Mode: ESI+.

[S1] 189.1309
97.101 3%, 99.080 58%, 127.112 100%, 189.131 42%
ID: Ion C10H21OS+, likely [M]+ of C10H21OS; structure open. Eluted at 4.2 min.
Structure candidates for C10H21OS [M]+, most likely first: CCCCCC(=O)CC[S+](C)C (in silico) (15%) | other (85%)
Assigned peaks: m/z 189.131 C10H21OS+ precursor | m/z 127.112 C8H15O+ | m/z 99.080 C6H11O+

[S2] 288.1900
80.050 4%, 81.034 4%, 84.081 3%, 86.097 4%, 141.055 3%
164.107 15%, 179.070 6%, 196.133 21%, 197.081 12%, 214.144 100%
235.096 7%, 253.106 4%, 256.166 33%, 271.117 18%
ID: Unknown. Eluted at 4.2 min.

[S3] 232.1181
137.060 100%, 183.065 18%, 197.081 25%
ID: Ion C10H18NO5+, likely [M+NH4]+ of C10H14O5; structure open. Eluted at 4.3 min.
Assigned peaks: m/z 197.081 C10H13O4+ | m/z 183.065 C9H11O4+ | m/z 137.060 C8H9O2+

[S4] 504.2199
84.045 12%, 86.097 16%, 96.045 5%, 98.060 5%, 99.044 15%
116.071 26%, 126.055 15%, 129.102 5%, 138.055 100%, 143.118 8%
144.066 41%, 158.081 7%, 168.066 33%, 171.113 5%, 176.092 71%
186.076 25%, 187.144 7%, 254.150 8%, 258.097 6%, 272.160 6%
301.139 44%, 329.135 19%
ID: Level 3: related to the [M+H]+ ion of (anNAM)-Ae, CC(=O)NC1C2OCC(O2)C(O)C1OC(C)C(=O)NC(C)C(=O)NC(CCC(=O)O)C(=O)O, with +C2H4 (+28.0313 Da). Likely C21H33N3O11, observed as [M+H]+. Treat the relationship as a lead only. Eluted at 4.3 min.
Assigned peaks: m/z 329.135 C14H21N2O7+ | m/z 301.139 C13H21N2O6+ | m/z 258.097 C11H16NO6+ | m/z 186.076 C8H12NO4+ | m/z 176.092 C7H14NO4+ | m/z 168.066 C8H10NO3+ | m/z 158.081 C7H12NO3+ | m/z 144.066 C6H10NO3+ | m/z 138.055 C7H8NO2+ | m/z 129.102 C6H13N2O+ | m/z 126.055 C6H8NO2+ | m/z 116.071 C5H10NO2+ | m/z 98.060 C5H8NO+

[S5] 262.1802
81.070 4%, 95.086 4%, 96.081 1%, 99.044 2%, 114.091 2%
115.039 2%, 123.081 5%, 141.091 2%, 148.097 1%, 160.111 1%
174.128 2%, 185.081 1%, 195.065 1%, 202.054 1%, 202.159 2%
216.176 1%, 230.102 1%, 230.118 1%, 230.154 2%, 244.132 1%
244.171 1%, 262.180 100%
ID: The ion is C16H24NO2+. Eluted at 4.3 min.
Assigned peaks: m/z 262.180 C16H24NO2+ precursor | m/z 244.171 C16H22NO+ | m/z 230.154 C15H20NO+ | m/z 216.176 C15H22N+ | m/z 202.159 C14H20N+ | m/z 174.128 C12H16N+ | m/z 160.111 C11H14N+ | m/z 141.091 C8H13O2+ | m/z 123.081 C8H11O+ | m/z 114.091 C6H12NO+ | m/z 99.044 C5H7O2+ | m/z 96.081 C6H10N+ | m/z 95.086 C7H11+ | m/z 81.070 C6H9+

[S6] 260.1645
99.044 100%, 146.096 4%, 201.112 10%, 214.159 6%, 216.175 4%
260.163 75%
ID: The ion is C16H22NO2+. Eluted at 4.3 min.
Assigned peaks: m/z 260.163 C16H22NO2+ precursor | m/z 216.175 C15H22N+ | m/z 214.159 C15H20N+ | m/z 146.096 C10H12N+ | m/z 99.044 C5H7O2+

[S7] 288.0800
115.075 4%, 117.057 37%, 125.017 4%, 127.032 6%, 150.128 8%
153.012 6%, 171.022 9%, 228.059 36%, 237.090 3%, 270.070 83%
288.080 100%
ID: Ion C14H14N3O2S+, likely [M+H]+ of C14H13N3O2S; structure open. Eluted at 4.3 min.
Assigned peaks: m/z 288.080 C14H14N3O2S+ precursor | m/z 270.070 C14H12N3OS+ | m/z 228.059 C12H10N3S+ | m/z 171.022 C6H7N2O2S+ | m/z 153.012 C6H5N2OS+ | m/z 127.032 C5H7N2S+ | m/z 125.017 C5H5N2S+ | m/z 117.057 C8H7N+•

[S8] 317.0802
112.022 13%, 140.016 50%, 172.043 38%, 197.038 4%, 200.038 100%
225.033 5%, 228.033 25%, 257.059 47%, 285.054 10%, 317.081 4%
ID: Ion C12H17N2O6S+, likely [M+H]+ of C12H16N2O6S; structure open. Eluted at 4.4 min.
Structure candidates for C12H16N2O6S [M+H]+, most likely first: COC(=O)CNC(=O)C1CSC2(C(=O)OC)CCC(=O)N12 (in silico) (11%) | other (89%)
Assigned peaks: m/z 317.081 C12H17N2O6S+ precursor | m/z 285.054 C11H13N2O5S+ | m/z 257.059 C10H13N2O4S+ | m/z 228.033 C9H10NO4S+ | m/z 225.033 C9H9N2O3S+ | m/z 200.038 C8H10NO3S+ | m/z 197.038 C8H9N2O2S+ | m/z 172.043 C7H10NO2S+ | m/z 140.016 C6H6NOS+ | m/z 112.022 C5H6NS+

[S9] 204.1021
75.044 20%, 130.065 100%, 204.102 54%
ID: The ion is C12H14NO2+. Eluted at 4.4 min.
Assigned peaks: m/z 204.102 C12H14NO2+ precursor | m/z 130.065 C9H8N+ | m/z 75.044 C3H7O2+

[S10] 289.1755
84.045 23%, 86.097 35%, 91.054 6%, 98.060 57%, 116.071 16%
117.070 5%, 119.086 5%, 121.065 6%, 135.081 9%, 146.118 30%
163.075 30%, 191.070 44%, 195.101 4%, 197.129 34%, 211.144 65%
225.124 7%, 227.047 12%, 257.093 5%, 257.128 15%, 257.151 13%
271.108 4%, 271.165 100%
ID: Ion C13H25N2O5+, likely [M+H]+ of C13H24N2O5; structure open. Eluted at 4.4 min.
Structure candidates for C13H24N2O5 [M+H]+, most likely first: COC(=O)CCC(N)C(=O)NC(CC(C)C)C(=O)OC (in silico) (13%) | other (87%)
Assigned peaks: m/z 271.165 C13H23N2O4+ | m/z 257.151 C12H21N2O4+ | m/z 225.124 C11H17N2O3+ | m/z 211.144 C11H19N2O2+ | m/z 197.129 C10H17N2O2+ | m/z 163.075 C10H11O2+ | m/z 146.118 C7H16NO2+ | m/z 135.081 C9H11O+ | m/z 121.065 C8H9O+ | m/z 119.086 C9H11+ | m/z 117.070 C9H9+ | m/z 116.071 C5H10NO2+ | m/z 98.060 C5H8NO+ | m/z 91.054 C7H7+ | m/z 86.097 C5H12N+ | m/z 84.045 C4H6NO+

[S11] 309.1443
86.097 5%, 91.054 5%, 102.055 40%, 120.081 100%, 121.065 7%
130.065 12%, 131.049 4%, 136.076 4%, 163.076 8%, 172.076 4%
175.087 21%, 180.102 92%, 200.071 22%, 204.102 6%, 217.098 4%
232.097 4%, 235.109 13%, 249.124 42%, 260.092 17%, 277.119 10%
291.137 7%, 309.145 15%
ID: Level 3: related to the [M+H]+ ion of 3-amino-4-((1-methoxy-1-oxo-3-phenylpropan-2-yl)amino)-2-oxobutanoic acid, COC(=O)C(Cc1ccccc1)NCC(N)C(=O)C(=O)O, with +CH2 (+14.0157 Da). Likely C15H20N2O5, observed as [M+H]+. Suggests one more CH2 (methylated form or homolog). Eluted at 4.4 min.
Assigned peaks: m/z 309.145 C15H21N2O5+ precursor | m/z 277.119 C14H17N2O4+ | m/z 260.092 C14H14NO4+ | m/z 249.124 C13H17N2O3+ | m/z 235.109 C12H15N2O3+ | m/z 232.097 C13H14NO3+ | m/z 217.098 C12H13N2O2+ | m/z 204.102 C12H14NO2+ | m/z 200.071 C12H10NO2+ | m/z 180.102 C10H14NO2+ | m/z 175.087 C10H11N2O+ | m/z 172.076 C11H10NO+ | m/z 163.076 C10H11O2+ | m/z 131.049 C9H7O+ | m/z 130.065 C9H8N+ | m/z 121.065 C8H9O+ | m/z 120.081 C8H10N+ | m/z 102.055 C4H8NO2+ | m/z 91.054 C7H7+

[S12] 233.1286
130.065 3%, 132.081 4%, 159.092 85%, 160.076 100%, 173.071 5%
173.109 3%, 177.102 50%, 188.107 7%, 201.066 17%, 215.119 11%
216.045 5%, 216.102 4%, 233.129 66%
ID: Ion C13H17N2O2+, likely [M+H]+ of C13H16N2O2; structure open. Eluted at 4.5 min.
Structure candidates for C13H16N2O2 [M+H]+, most likely first: C3:0 Serotonin, CCC(=O)NCCc1c[nH]c2ccc(O)cc12 (in silico) (10%) | other (90%)
Assigned peaks: m/z 233.129 C13H17N2O2+ precursor | m/z 215.119 C13H15N2O+ | m/z 188.107 C12H14NO+ | m/z 177.102 C10H13N2O+ | m/z 173.071 C10H9N2O+ | m/z 160.076 C10H10NO+ | m/z 159.092 C10H11N2+ | m/z 132.081 C9H10N+

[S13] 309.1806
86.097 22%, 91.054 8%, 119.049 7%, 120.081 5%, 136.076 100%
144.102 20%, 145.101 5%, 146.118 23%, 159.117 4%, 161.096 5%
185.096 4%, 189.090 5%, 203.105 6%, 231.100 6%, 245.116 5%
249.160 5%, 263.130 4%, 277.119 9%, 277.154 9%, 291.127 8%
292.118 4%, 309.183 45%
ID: Ion C16H25N2O4+, likely [M+H]+ of C16H24N2O4; structure open. Likely class: Carboxylic acids and derivatives. Eluted at 4.5 min.
Structure candidates for C16H24N2O4 [M+H]+, most likely first: COC(=O)C(CC(C)C)NC(=O)C(N)Cc1ccc(O)cc1 (in silico) (21%) | other (79%)
Assigned peaks: m/z 309.183 C16H25N2O4+ precursor | m/z 277.154 C15H21N2O3+ | m/z 249.160 C14H21N2O2+ | m/z 189.090 C12H13O2+ | m/z 161.096 C11H13O+ | m/z 159.117 C12H15+ | m/z 146.118 C7H16NO2+ | m/z 145.101 C11H13+ | m/z 144.102 C7H14NO2+ | m/z 136.076 C8H10NO+ | m/z 120.081 C8H10N+ | m/z 119.049 C8H7O+ | m/z 91.054 C7H7+ | m/z 86.097 C5H12N+

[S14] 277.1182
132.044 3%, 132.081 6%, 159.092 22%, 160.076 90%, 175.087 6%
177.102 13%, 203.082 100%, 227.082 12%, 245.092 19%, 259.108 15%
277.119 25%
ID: Ion C14H17N2O4+, likely [M+H]+ of C14H16N2O4; structure open. Likely class: Indoles and derivatives. Eluted at 4.6 min.
Structure candidates for C14H16N2O4 [M+H]+, most likely first: COC(=O)CC(=O)NCCc1c[nH]c2ccc(O)cc12 (in silico) (15%) | Bufobutanoic Acid, O=C(O)CCC(=O)NCCc1c[nH]c2ccc(O)cc12 (4%) | other (81%)
Assigned peaks: m/z 277.119 C14H17N2O4+ precursor | m/z 259.108 C14H15N2O3+ | m/z 245.092 C13H13N2O3+ | m/z 227.082 C13H11N2O2+ | m/z 203.082 C11H11N2O2+ | m/z 177.102 C10H13N2O+ | m/z 175.087 C10H11N2O+ | m/z 160.076 C10H10NO+ | m/z 159.092 C10H11N2+ | m/z 132.081 C9H10N+

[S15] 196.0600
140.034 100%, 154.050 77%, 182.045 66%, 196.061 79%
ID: Ion C9H10NO4+, likely [M+H]+ of C9H9NO4; structure open. Likely class: Pyridines and derivatives. Eluted at 4.6 min.
Structure candidates for C9H9NO4 [M+H]+, most likely first: COC(=O)c1cccc(C(=O)OC)n1 (20%) | other (80%)
Assigned peaks: m/z 196.061 C9H10NO4+ precursor | m/z 182.045 C8H8NO4+ | m/z 154.050 C7H8NO3+ | m/z 140.034 C6H6NO3+

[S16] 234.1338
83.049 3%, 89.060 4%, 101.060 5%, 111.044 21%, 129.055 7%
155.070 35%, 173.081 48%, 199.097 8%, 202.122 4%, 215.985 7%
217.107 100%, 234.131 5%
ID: The ion is C10H20NO5+. Eluted at 4.6 min.
Assigned peaks: m/z 234.131 C10H20NO5+ precursor | m/z 217.107 C10H17O5+ | m/z 199.097 C10H15O4+ | m/z 173.081 C8H13O4+ | m/z 155.070 C8H11O3+ | m/z 129.055 C6H9O3+ | m/z 111.044 C6H7O2+ | m/z 101.060 C5H9O2+ | m/z 89.060 C4H9O2+

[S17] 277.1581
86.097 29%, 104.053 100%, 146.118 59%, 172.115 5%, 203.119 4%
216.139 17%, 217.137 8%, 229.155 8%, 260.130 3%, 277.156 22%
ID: Ion C12H25N2O3S+, likely [M+H]+ of C12H24N2O3S; structure open. Likely class: Carboxylic acids and derivatives. Eluted at 4.7 min.
Assigned peaks: m/z 277.156 C12H25N2O3S+ precursor | m/z 229.155 C11H21N2O3+ | m/z 217.137 C10H21N2OS+ | m/z 172.115 C9H18NS+ | m/z 146.118 C7H16NO2+ | m/z 104.053 C4H10NS+ | m/z 86.097 C5H12N+

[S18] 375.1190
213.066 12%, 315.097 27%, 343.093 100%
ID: C18H19N2O7+ fits the precursor and fragments; [M+H]+ of C18H18N2O7. Structure not assigned. Eluted at 4.8 min.
Assigned peaks: m/z 343.093 C17H15N2O6+ | m/z 315.097 C16H15N2O5+ | m/z 213.066 C12H9N2O2+

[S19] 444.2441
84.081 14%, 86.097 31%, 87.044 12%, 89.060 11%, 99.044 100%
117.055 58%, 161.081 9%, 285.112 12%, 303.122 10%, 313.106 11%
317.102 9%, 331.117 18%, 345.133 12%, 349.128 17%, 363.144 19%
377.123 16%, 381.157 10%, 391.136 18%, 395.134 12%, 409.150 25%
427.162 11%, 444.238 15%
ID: The ion is C18H38NO11+. Likely class: Carboxylic acids and derivatives. Eluted at 4.8 min.
Assigned peaks: m/z 161.081 C7H13O4+ | m/z 117.055 C5H9O3+ | m/z 99.044 C5H7O2+ | m/z 89.060 C4H9O2+ | m/z 87.044 C4H7O2+

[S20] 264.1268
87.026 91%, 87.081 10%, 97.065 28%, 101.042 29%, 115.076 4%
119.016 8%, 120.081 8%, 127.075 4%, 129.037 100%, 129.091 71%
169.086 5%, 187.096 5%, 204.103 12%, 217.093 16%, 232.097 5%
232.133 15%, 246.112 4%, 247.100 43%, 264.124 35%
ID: Ion formula probably C11H22NO4S+. Eluted at 4.9 min.
Assigned peaks: m/z 264.124 C11H22NO4S+ precursor | m/z 247.100 C11H19O4S+ | m/z 187.096 C9H15O4+ | m/z 169.086 C9H13O3+ | m/z 129.091 C7H13O2+ | m/z 129.037 C6H9OS+ | m/z 120.081 C8H10N+ | m/z 119.016 C4H7O2S+ | m/z 101.042 C5H9S+ | m/z 97.065 C6H9O+ | m/z 87.081 C5H11O+ | m/z 87.026 C4H7S+

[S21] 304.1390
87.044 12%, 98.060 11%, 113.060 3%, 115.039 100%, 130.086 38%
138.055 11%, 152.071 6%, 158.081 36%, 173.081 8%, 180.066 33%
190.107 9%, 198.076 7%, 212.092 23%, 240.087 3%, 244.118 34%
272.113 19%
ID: Ion C13H22NO7+, likely [M+H]+ of C13H21NO7; structure open. Likely class: Carboxylic acids and derivatives. Eluted at 4.9 min.
Assigned peaks: m/z 272.113 C12H18NO6+ | m/z 244.118 C11H18NO5+ | m/z 212.092 C10H14NO4+ | m/z 198.076 C9H12NO4+ | m/z 190.107 C8H16NO4+ | m/z 173.081 C8H13O4+ | m/z 158.081 C7H12NO3+ | m/z 152.071 C8H10NO2+ | m/z 138.055 C7H8NO2+ | m/z 130.086 C6H12NO2+ | m/z 115.039 C5H7O3+ | m/z 98.060 C5H8NO+ | m/z 87.044 C4H7O2+

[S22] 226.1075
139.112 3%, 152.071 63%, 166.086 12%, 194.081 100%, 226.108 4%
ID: Ion C11H16NO4+, likely [M+H]+ of C11H15NO4; structure open. Eluted at 4.9 min.
Assigned peaks: m/z 226.108 C11H16NO4+ precursor | m/z 194.081 C10H12NO3+ | m/z 166.086 C9H12NO2+ | m/z 152.071 C8H10NO2+

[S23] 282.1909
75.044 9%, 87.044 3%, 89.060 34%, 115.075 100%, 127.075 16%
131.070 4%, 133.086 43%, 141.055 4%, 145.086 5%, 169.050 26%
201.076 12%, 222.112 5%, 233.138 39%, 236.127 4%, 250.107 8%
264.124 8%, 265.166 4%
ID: Ion C12H28NO6+, likely [M+NH4]+ of C12H24O6; structure open. Eluted at 5.0 min.
Assigned peaks: m/z 233.138 C11H21O5+ | m/z 145.086 C7H13O3+ | m/z 141.055 C7H9O3+ | m/z 133.086 C6H13O3+ | m/z 127.075 C7H11O2+ | m/z 115.075 C6H11O2+ | m/z 89.060 C4H9O2+ | m/z 75.044 C3H7O2+

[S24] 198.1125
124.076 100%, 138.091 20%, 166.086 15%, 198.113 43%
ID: Ion C10H16NO3+, likely [M+H]+ of C10H15NO3; structure open. Eluted at 5.0 min.
Assigned peaks: m/z 198.113 C10H16NO3+ precursor | m/z 166.086 C9H12NO2+ | m/z 138.091 C8H12NO+ | m/z 124.076 C7H10NO+

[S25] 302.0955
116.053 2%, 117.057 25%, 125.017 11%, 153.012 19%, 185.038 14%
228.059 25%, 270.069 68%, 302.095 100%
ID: Ion C15H16N3O2S+, likely [M+H]+ of C15H15N3O2S; structure open. Eluted at 5.1 min.
Assigned peaks: m/z 302.095 C15H16N3O2S+ precursor | m/z 270.069 C14H12N3OS+ | m/z 228.059 C12H10N3S+ | m/z 185.038 C7H9N2O2S+ | m/z 153.012 C6H5N2OS+ | m/z 125.017 C5H5N2S+ | m/z 117.057 C8H7N+•

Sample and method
Source given for the study: environmental samples
Mass spectrometer: Q Exactive
Setting: coral reef, Moorea
Material: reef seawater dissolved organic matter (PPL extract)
Extract: solid-phase extraction (PPL)
Title: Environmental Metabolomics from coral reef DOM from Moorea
